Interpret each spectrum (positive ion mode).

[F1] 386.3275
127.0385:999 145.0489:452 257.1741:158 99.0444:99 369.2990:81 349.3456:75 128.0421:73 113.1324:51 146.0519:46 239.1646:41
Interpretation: Likely formula C22H40O4 ([M+NH4]+, ion C22H44NO4+). Class: Fatty Acyls. Retention time: 806 s.
Peak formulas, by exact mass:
  m/z 99.0444 C5H7O2+
  m/z 113.1324 C8H17+
  m/z 127.0385 C6H7O3+
  m/z 145.0489 C6H9O4+
  m/z 257.1741 C14H25O4+ (loss of C8H19N)
  m/z 369.2990 C22H41O4+ (loss of NH3)

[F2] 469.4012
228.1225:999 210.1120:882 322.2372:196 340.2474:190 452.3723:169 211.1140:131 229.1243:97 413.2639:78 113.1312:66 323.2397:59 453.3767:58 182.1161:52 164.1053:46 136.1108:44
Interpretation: Tentative composition C27H53N2O4+. Retention time: 802 s.
Peak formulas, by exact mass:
  m/z 113.1312 C8H17+
  m/z 136.1108 C9H14N+
  m/z 164.1053 C10H14NO+
  m/z 182.1161 C10H16NO2+
  m/z 210.1120 C11H16NO3+
  m/z 228.1225 C11H18NO4+
  m/z 340.2474 C19H34NO4+ (loss of C8H19N)
  m/z 452.3723 C27H50NO4+ (loss of NH3)

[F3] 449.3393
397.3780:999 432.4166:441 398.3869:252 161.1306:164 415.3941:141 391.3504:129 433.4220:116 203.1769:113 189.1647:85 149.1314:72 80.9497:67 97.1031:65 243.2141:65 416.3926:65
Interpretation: Not annotated. Retention time: 798 s.

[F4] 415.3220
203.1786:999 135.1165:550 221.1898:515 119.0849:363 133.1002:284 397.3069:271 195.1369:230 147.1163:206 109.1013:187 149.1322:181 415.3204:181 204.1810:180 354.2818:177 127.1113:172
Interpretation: Composition C27H43O3+; not identified further. Retention time: 789 s.
Peak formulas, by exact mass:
  m/z 109.1013 C8H13+
  m/z 119.0849 C9H11+
  m/z 127.1113 C8H15O+
  m/z 133.1002 C10H13+
  m/z 135.1165 C10H15+
  m/z 147.1163 C11H15+
  m/z 195.1369 C12H19O2+
  m/z 203.1786 C15H23+
  m/z 221.1898 C15H25O+ (loss of C12H18O2)
  m/z 397.3069 C27H41O2+ (loss of H2O)
  m/z 415.3204 C27H43O3+ (precursor)

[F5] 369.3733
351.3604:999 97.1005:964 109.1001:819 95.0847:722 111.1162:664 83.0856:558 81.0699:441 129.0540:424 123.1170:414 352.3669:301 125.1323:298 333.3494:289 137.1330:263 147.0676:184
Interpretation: Likely formula C24H48O2 ([M+H]+, ion C24H49O2+). Retention time: 798 s.
Peak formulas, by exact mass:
  m/z 81.0699 C6H9+
  m/z 83.0856 C6H11+
  m/z 95.0847 C7H11+
  m/z 97.1005 C7H13+
  m/z 109.1001 C8H13+
  m/z 111.1162 C8H15+
  m/z 123.1170 C9H15+
  m/z 125.1323 C9H17+
  m/z 137.1330 C10H17+
  m/z 333.3494 C24H45+ (loss of 2 H2O)
  m/z 351.3604 C24H47O+ (loss of H2O)

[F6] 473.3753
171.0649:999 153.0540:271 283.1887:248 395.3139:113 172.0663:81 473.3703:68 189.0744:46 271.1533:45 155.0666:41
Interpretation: Unassigned. Retention time: 793 s.

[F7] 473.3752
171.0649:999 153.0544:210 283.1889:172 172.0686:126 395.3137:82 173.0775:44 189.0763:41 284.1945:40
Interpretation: Unknown. Retention time: 791 s.

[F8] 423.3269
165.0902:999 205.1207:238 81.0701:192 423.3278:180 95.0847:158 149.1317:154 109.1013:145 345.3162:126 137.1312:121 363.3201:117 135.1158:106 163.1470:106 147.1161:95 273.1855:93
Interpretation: Composition C29H43O2+; not identified further. Class: Prenol lipids. Retention time: 788 s.
Peak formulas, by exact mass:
  m/z 81.0701 C6H9+
  m/z 95.0847 C7H11+
  m/z 109.1013 C8H13+
  m/z 135.1158 C10H15+
  m/z 137.1312 C10H17+
  m/z 147.1161 C11H15+
  m/z 163.1470 C12H19+
  m/z 165.0902 C10H13O2+
  m/z 205.1207 C13H17O2+
  m/z 273.1855 C18H25O2+ (loss of C11H18)
  m/z 423.3278 C29H43O2+ (precursor)
Ranked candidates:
  30% Vatiquinone, CC(C)=CCCC(C)=CCCC(C)=CCCC(C)(O)CCC1=C(C)C(=O)C(C)=C(C)C1=O as [M+H-H2O]+
  10% CC(C)=CCCC(C)=CC=CC(C)=CCCC1(C)CCc2c(C)c(O)c(C)c(C)c2O1 as [M+H]+
  60% none of these

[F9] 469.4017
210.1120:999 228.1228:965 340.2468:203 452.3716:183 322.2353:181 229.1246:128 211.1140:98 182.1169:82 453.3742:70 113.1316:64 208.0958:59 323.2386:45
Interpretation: Tentative composition C27H53N2O4+. Retention time: 809 s.
Peak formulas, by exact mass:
  m/z 113.1316 C8H17+
  m/z 182.1169 C10H16NO2+
  m/z 208.0958 C11H14NO3+
  m/z 210.1120 C11H16NO3+
  m/z 228.1228 C11H18NO4+
  m/z 340.2468 C19H34NO4+ (loss of C8H19N)
  m/z 452.3716 C27H50NO4+ (loss of NH3)

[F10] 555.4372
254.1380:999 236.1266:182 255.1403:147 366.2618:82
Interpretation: Unassigned. Retention time: 795 s.

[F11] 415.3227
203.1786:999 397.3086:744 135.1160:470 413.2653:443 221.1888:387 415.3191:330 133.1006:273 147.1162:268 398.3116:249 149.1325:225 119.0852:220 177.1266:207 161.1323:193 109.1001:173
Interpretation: Composition C27H43O3+; not identified further. Retention time: 804 s.
Peak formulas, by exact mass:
  m/z 109.1001 C8H13+
  m/z 119.0852 C9H11+
  m/z 133.1006 C10H13+
  m/z 135.1160 C10H15+
  m/z 147.1162 C11H15+
  m/z 161.1323 C12H17+
  m/z 177.1266 C12H17O+
  m/z 203.1786 C15H23+
  m/z 221.1888 C15H25O+ (loss of C12H18O2)
  m/z 397.3086 C27H41O2+ (loss of H2O)
  m/z 415.3191 C27H43O3+ (precursor)

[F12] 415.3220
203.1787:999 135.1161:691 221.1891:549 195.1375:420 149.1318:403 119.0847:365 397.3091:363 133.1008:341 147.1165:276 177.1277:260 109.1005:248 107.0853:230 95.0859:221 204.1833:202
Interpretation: Composition C27H43O3+; not identified further. Retention time: 792 s.
Peak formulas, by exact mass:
  m/z 95.0859 C7H11+
  m/z 107.0853 C8H11+
  m/z 109.1005 C8H13+
  m/z 119.0847 C9H11+
  m/z 133.1008 C10H13+
  m/z 135.1161 C10H15+
  m/z 147.1165 C11H15+
  m/z 177.1277 C12H17O+
  m/z 195.1375 C12H19O2+
  m/z 203.1787 C15H23+
  m/z 221.1891 C15H25O+ (loss of C12H18O2)
  m/z 397.3091 C27H41O2+ (loss of H2O)

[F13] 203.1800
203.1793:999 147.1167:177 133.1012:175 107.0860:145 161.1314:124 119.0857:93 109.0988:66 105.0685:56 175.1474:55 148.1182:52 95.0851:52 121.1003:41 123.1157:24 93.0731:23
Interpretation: Composition C15H23+; not identified further. Retention time: 790 s.
Peak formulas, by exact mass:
  m/z 95.0851 C7H11+ (loss of C8H12)
  m/z 105.0685 C8H9+ (loss of C7H14)
  m/z 107.0860 C8H11+ (loss of C7H12)
  m/z 119.0857 C9H11+ (loss of C6H12)
  m/z 121.1003 C9H13+ (loss of C6H10)
  m/z 123.1157 C9H15+ (loss of C6H8)
  m/z 133.1012 C10H13+ (loss of C5H10)
  m/z 147.1167 C11H15+ (loss of C4H8)
  m/z 161.1314 C12H17+ (loss of C3H6)
  m/z 175.1474 C13H19+ (loss of C2H4)
  m/z 203.1793 C15H23+ (precursor)

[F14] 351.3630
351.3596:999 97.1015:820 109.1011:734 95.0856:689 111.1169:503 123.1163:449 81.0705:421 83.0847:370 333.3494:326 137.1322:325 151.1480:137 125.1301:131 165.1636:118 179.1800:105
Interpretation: Composition C24H47O+; not identified further. Retention time: 796 s.
Peak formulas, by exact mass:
  m/z 81.0705 C6H9+
  m/z 83.0847 C6H11+
  m/z 95.0856 C7H11+
  m/z 97.1015 C7H13+
  m/z 109.1011 C8H13+
  m/z 111.1169 C8H15+
  m/z 123.1163 C9H15+
  m/z 137.1322 C10H17+
  m/z 151.1480 C11H19+
  m/z 165.1636 C12H21+ (loss of C12H26O)
  m/z 179.1800 C13H23+ (loss of C11H24O)
  m/z 333.3494 C24H45+ (loss of H2O)
  m/z 351.3596 C24H47O+ (precursor)

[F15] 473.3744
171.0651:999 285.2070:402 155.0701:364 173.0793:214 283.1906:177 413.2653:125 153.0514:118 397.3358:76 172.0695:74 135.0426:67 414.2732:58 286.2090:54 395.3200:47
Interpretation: No confident match or formula. Retention time: 787 s.

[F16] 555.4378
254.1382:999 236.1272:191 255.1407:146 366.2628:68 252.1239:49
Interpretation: No confident match or formula. Retention time: 797 s.

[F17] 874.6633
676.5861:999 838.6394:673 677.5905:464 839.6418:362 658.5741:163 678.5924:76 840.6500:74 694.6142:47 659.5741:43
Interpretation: No annotation. Retention time: 789 s.

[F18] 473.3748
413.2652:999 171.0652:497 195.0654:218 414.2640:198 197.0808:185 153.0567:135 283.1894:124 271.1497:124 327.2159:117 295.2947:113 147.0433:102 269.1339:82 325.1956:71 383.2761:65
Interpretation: Unknown. Retention time: 795 s.

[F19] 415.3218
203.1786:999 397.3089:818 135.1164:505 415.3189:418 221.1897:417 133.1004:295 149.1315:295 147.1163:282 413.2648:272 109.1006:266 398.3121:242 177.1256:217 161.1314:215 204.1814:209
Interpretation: Composition C27H43O3+; not identified further. Retention time: 805 s.
Peak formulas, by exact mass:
  m/z 109.1006 C8H13+
  m/z 133.1004 C10H13+
  m/z 135.1164 C10H15+
  m/z 147.1163 C11H15+
  m/z 161.1314 C12H17+
  m/z 177.1256 C12H17O+
  m/z 203.1786 C15H23+
  m/z 221.1897 C15H25O+ (loss of C12H18O2)
  m/z 397.3089 C27H41O2+ (loss of H2O)
  m/z 415.3189 C27H43O3+ (precursor)

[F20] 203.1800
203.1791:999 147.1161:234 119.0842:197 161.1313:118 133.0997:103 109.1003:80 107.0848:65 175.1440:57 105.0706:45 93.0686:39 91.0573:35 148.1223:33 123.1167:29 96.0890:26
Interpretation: Composition C15H23+; not identified further. Retention time: 788 s.
Peak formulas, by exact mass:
  m/z 93.0686 C7H9+ (loss of C8H14)
  m/z 105.0706 C8H9+ (loss of C7H14)
  m/z 107.0848 C8H11+ (loss of C7H12)
  m/z 109.1003 C8H13+ (loss of C7H10)
  m/z 119.0842 C9H11+ (loss of C6H12)
  m/z 123.1167 C9H15+ (loss of C6H8)
  m/z 133.0997 C10H13+ (loss of C5H10)
  m/z 147.1161 C11H15+ (loss of C4H8)
  m/z 161.1313 C12H17+ (loss of C3H6)
  m/z 203.1791 C15H23+ (precursor)

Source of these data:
Source: Euphorbia hirta
Mass spectrometer: Maxis II q-TOF
Preparation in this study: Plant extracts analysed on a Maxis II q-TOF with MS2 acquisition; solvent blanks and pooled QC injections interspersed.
Sample: material: stem
Project: Various plant parts
